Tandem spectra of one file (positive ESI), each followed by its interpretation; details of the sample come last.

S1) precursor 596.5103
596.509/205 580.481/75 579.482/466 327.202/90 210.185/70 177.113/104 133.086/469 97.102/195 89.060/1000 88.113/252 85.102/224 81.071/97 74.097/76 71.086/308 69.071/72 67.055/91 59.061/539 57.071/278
Composition C32H70NO8+; not identified further. (p = 0.99). Retention 4.2 min.

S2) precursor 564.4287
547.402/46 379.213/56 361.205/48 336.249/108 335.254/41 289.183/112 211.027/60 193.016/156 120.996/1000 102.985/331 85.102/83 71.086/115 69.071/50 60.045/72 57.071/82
Ion C30H62NO6S+, likely [M+NH4]+ of C30H58O6S; structure open. Likely class: Carboxylic acids and derivatives. (p = 0.96). Retention 6.1 min.
Candidates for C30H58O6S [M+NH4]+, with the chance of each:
Propanoic acid, 3,3'-sulfonylbis-, didodecyl ester, CCCCCCCCCCCCOC(=O)CCS(=O)(=O)CCC(=O)OCCCCCCCCCCCC: 50%
CC(C)CCCCCCCCCOC(=O)CCS(=O)(=O)CCC(=O)OCCCCCCCCCC(C)C (in silico): 4%
not listed: 46%

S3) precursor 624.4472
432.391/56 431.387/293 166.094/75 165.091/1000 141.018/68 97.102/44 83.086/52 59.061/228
Ion C35H62NO8+, likely [M+NH4]+ of C35H58O8; structure open. Likely class: Prenol lipids. (p = 0.98). Retention 4.1 min.
Candidates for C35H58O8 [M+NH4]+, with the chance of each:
Cc1c(C)c2c(c(C)c1OC1OC(C(=O)O)C(O)C(O)C1O)CCC(C)(CCCC(C)CCCC(C)CCCC(C)C)O2 (in silico): 21%
not listed: 79%

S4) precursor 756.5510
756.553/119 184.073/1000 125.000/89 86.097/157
Lipid PC 34:3 (C42H78NO8P, [M+H]+); chains and positions are not fixed. (p = 0.97). Retention 7.0 min.

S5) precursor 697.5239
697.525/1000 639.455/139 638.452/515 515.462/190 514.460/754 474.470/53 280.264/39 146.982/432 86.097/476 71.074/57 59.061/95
Composition C37H75N2NaO6P+; not identified further. Likely class: Sphingolipids. (p = 0.99). Retention 5.5 min.

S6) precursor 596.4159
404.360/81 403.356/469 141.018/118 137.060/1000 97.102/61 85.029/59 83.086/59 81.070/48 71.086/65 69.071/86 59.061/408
Ion C33H58NO8+, likely [M+NH4]+ of C33H54O8; structure open. (p = 0.97). Retention 3.4 min.

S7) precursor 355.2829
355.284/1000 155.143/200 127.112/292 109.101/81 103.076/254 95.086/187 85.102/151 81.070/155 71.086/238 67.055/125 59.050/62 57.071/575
Composition C21H39O4+; not identified further. Possibly formed in the source. (p = 0.98). Retention 5.8 min.

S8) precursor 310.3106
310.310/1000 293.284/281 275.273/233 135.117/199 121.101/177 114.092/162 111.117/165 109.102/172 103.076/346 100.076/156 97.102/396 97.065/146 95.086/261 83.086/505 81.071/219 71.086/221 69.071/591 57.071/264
Composition C20H40NO+; not identified further. Likely class: Fatty Acyls. (p = 0.96). Retention 3.3 min.

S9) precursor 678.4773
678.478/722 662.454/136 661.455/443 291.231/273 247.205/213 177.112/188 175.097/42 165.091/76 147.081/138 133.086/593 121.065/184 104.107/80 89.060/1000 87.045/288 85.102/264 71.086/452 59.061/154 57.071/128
Composition C35H68NO11+; not identified further. (p = 0.99). Retention 1.3 min.

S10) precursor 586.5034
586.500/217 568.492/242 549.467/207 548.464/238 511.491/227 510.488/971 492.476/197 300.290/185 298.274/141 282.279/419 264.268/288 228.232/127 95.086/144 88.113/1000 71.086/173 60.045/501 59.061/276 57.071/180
Ion C34H68NO6+, likely [M+H]+ of C34H67NO6; structure open. (p = 0.98). Retention 6.9 min.

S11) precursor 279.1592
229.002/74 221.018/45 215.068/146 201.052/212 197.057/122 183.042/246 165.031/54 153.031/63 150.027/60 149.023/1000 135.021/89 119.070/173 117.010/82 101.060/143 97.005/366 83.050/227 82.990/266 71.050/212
Composition C16H23O4+; not identified further. Likely class: Benzene and substituted derivatives. (p = 0.97). Retention 0.6 min.
Candidates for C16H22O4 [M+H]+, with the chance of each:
Diisobutyl phthalate, CC(C)COC(=O)c1ccccc1C(=O)OCC(C)C: 4%
Dibutyl phthalate, CCCCOC(=O)c1ccccc1C(=O)OCCCC: 4%
Octyl hydrogen phthalate, CCCCCCCCOC(=O)c1ccccc1C(=O)O: 3%
not listed: 89%

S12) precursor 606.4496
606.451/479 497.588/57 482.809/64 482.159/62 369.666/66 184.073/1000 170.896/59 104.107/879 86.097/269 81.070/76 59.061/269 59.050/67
Lipid: LPC 24:1 (C32H64NO7P, [M+H]+). Retention 4.2 min.

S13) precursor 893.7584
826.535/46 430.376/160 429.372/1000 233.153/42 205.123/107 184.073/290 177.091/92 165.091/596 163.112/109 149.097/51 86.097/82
Composition C58H101O6+; not identified further. (p = 0.97). Retention 5.4 min.

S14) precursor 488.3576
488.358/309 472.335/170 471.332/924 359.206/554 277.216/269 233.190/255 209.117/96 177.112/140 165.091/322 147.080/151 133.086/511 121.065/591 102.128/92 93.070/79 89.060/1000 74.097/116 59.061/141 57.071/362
Composition C26H50NO7+; not identified further. Likely class: Benzene and substituted derivatives. (p = 1.00). Retention 1.2 min.

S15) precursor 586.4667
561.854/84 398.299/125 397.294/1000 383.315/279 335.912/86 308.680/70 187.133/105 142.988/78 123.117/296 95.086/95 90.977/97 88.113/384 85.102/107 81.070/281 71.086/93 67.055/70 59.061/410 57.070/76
Composition C33H64NO7+; not identified further. Likely class: Glycerolipids. (p = 0.98). Retention 4.4 min.

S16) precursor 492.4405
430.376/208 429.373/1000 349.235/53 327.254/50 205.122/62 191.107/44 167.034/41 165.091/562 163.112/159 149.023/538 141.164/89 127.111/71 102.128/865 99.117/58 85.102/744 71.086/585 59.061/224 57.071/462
Composition C31H58NO3+; not identified further. (p = 0.95). Retention 5.4 min.

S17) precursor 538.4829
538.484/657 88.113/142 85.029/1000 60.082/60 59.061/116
Composition C33H64NO4+; not identified further. Likely class: Fatty Acyls. (p = 0.99). Retention 5.1 min.

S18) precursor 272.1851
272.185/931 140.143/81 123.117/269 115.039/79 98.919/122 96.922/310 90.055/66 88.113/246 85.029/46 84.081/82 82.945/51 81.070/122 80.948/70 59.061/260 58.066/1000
Ion C14H26NO4+, likely [M+H]+ of C14H25NO4; structure open. (p = 0.95). Retention 0.7 min.
Candidates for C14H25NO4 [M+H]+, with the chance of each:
CC1(C)CC(OC(=O)CCCC(=O)O)CC(C)(C)N1: 28%
COC(=O)CCC(=O)OC1CC(C)(C)NC(C)(C)C1: 21%
not listed: 51%

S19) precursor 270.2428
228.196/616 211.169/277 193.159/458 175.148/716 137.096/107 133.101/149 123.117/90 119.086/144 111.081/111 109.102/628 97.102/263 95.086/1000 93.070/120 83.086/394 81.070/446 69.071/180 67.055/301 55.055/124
Composition C16H32NO2+; not identified further. (p = 0.90). Retention 2.5 min.

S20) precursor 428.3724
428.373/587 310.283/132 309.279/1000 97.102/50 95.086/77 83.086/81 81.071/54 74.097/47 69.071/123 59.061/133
Composition C25H50NO4+; not identified further. (p = 1.00). Retention 1.7 min.
Candidates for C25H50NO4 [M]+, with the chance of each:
CCCCCCCCC=CCCCCCCCC(=O)OCC[N+](C)(C)CC(O)CO: 10%
CCCCCCCCC=CCCCCCCCC(=O)OCC[N+](C)(CCO)CCO: 8%
CCCCCCCCCCCCCCCC(CC(=O)OCC[N+](C)(C)C)OC(C)=O (in silico): 6%
not listed: 76%

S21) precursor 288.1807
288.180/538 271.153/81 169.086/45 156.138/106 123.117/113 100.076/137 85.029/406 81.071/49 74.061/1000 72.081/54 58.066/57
Level 3: CAR 7:1;O | C14H25NO5 | [M+H]+. The places of the oxygens and of any double bond are not determined. Retention 0.8 min.

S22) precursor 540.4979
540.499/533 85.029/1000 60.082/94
Composition C33H66NO4+; not identified further. Likely class: Fatty Acyls. (p = 1.00). Retention 6.4 min.

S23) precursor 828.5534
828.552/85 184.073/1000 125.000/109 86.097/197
[M+H]+ of PC 40:9, C48H78NO8P (rule-based lipid annotation). Retention 5.2 min.

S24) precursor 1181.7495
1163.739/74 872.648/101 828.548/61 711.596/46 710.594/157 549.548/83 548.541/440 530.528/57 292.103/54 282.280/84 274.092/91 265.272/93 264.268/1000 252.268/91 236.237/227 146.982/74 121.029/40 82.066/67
Ion C59H109N2O21+, likely [M+H]+ of C59H108N2O21; structure open. Likely class: Sphingolipids. (p = 0.93). Retention 6.7 min.
Candidates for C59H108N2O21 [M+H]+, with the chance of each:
GM3 d18:1/18:0, CCCCCCCCCCCCCC=CC(O)C(COC1OC(CO)C(OC2OC(CO)C(O)C(OC3(C(=O)O)CC(O)C(NC(C)=O)C(C(O)C(O)CO)O3)C2O)C(O)C1O)NC(=O)CCCCCCCCCCCCCCCCC: 50%
CCCCCCCCCCCCCC=CC(O)C(COC1OC(CO)C(OC2OC(COC3(C(=O)O)CC(O)C(NC(C)=O)C(C(O)C(O)CO)O3)C(O)C(O)C2O)C(O)C1O)NC(=O)CCCCCCCCCCCCCCCCC: 9%
CCCCCCCCCCCCCC=CC(O)C(COC1OC(CO)C(OC2OC(CO)C(O)C(OC3C(C(=O)O)OC(C(O)C(O)CO)C(NC(C)=O)C3O)C2O)C(O)C1O)NC(=O)CCCCCCCCCCCCCCCCC: 8%
not listed: 33%

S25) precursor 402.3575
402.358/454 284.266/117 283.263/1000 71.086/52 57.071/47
Composition C23H48NO4+; not identified further. (p = 0.99). Retention 1.6 min.
Candidates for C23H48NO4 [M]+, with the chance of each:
2-hexadecanoyloxyethyl-bis(2-hydroxyethyl)-methylazanium, CCCCCCCCCCCCCCCC(=O)OCC[N+](C)(CCO)CCO: 37%
not listed: 63%

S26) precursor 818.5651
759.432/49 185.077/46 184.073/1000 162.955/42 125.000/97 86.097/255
Composition C47H81NO8P+; not identified further. (p = 0.94). Retention 6.3 min.

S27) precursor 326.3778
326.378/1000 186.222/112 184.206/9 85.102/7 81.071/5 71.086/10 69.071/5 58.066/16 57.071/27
[M]+ of Didecyl-dimethylammonium (C22H48N); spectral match. C(CCCCCCCCC)[N+](C)(C)CCCCCCCCCC Branching and double-bond position are not determined by this spectrum. Compound class: Organonitrogen compounds. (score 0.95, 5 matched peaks). Retention 1.4 min.

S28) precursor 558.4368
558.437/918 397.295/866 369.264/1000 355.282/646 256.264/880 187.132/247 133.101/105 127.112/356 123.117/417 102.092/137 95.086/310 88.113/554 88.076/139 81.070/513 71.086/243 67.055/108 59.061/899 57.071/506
Composition C31H60NO7+; not identified further. Likely class: Glycerolipids. (p = 1.00). Retention 3.6 min.

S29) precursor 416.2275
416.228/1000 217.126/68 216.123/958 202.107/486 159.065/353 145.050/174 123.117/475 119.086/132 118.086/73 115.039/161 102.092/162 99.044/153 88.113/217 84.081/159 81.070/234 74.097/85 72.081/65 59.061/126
Ion C20H34NO8+, likely [M+H]+ of C20H33NO8; structure open. (p = 0.93). Retention 0.8 min.

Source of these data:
Species: Homo sapiens
Material: plasma
Extract: chloroform/methanol (2:1)
Title: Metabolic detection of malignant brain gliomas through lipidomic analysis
